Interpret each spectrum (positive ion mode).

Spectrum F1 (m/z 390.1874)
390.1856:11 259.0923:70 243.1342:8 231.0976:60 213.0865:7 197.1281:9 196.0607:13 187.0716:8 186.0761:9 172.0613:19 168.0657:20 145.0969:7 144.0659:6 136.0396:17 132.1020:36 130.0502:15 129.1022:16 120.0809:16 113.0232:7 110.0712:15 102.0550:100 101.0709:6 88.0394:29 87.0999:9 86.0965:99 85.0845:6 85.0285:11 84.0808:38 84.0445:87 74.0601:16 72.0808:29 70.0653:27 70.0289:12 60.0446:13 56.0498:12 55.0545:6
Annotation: C16H28N3O8+; most likely C16H27N3O8 as [M+H]+. No structure assigned. Retention time: 3.4 min.

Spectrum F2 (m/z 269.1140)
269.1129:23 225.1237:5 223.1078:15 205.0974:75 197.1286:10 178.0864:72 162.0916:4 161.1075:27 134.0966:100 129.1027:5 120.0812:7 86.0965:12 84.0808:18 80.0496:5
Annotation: Assigned ions: 205.0974 C11H13N2O2+, 134.0966 C9H12N+. C12H17N2O5+; most likely C12H16N2O5 as [M+H]+. No structure assigned. Class: Carboxylic acids and derivatives. Retention time: 3.4 min.
Chance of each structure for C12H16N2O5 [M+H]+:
NC(CCCCn1c(C=O)ccc1C(=O)O)C(=O)O (in silico) 18%
other 82%

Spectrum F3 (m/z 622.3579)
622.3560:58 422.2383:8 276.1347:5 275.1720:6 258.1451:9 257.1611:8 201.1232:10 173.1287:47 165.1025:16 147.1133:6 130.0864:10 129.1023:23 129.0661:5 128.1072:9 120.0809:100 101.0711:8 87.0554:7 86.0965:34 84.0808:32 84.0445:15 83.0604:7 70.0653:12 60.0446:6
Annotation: C29H48N7O8+; most likely C29H47N7O8 as [M+H]+. No structure assigned. Class: Polypeptides. Retention time: 3.5 min.
Chance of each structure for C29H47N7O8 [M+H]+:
CCC(C)C(NC(=O)C(N)CO)C(=O)NC(Cc1ccccc1)C(=O)NC(CCC(N)=O)C(=O)NC(CCCCN)C(=O)O (in silico) 19%
other 81%

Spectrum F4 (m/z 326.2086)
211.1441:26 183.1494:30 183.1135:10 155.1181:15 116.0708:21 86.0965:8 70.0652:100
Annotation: Assigned ions: 211.1441 C11H19N2O2+, 183.1494 C10H19N2O+, 116.0708 C5H10NO2+, 70.0652 C4H8N+. C16H28N3O4+; most likely C16H27N3O4 as [M+H]+. No structure assigned. Retention time: 3.7 min.
Chance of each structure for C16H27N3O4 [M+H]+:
Pro-Ile-Pro, CCC(C)C(NC(=O)C1CCCN1)C(=O)N1CCCC1C(=O)O 39%
Pro-Leu-Pro, CC(C)CC(NC(=O)C1CCCN1)C(=O)N1CCCC1C(=O)O 7%
Ile-Pro-Pro, CCC(C)C(N)C(=O)N1CCCC1C(=O)N1CCCC1C(=O)O 4%
other 50%

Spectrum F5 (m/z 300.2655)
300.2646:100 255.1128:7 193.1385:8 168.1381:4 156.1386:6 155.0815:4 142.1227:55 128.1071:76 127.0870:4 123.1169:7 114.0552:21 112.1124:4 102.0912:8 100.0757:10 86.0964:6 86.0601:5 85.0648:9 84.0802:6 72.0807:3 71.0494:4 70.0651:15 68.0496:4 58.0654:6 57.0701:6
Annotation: Ion formula C16H34N3O2+; adduct and structure open. Retention time: 4.0 min.

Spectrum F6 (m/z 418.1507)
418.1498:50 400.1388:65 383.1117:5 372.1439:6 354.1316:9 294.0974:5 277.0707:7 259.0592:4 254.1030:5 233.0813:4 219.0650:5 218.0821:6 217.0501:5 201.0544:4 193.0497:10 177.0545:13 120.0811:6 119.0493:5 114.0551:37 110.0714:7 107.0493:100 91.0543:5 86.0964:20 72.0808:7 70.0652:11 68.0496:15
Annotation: Assigned ions: 400.1388 C21H22NO7+, 114.0551 C5H8NO2+, 107.0493 C7H7O+. C21H24NO8+; most likely C21H23NO8 as [M+H]+. No structure assigned. Retention time: 4.0 min.

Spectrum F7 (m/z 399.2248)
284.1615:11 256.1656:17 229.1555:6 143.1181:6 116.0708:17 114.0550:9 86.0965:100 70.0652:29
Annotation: C18H31N4O6+; most likely C18H30N4O6 as [M+H]+. No structure assigned. Class: Polypeptides. Retention time: 4.2 min.

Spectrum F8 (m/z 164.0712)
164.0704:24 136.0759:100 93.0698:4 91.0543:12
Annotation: Fragments: 136.0759 C8H10NO+, 93.0698 C7H9+, 91.0543 C7H7+. Ion formula C9H10NO2+; adduct and structure open. Retention time: 4.4 min.

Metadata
Sample origin: Mus musculus
MS platform: Q Exactive
Study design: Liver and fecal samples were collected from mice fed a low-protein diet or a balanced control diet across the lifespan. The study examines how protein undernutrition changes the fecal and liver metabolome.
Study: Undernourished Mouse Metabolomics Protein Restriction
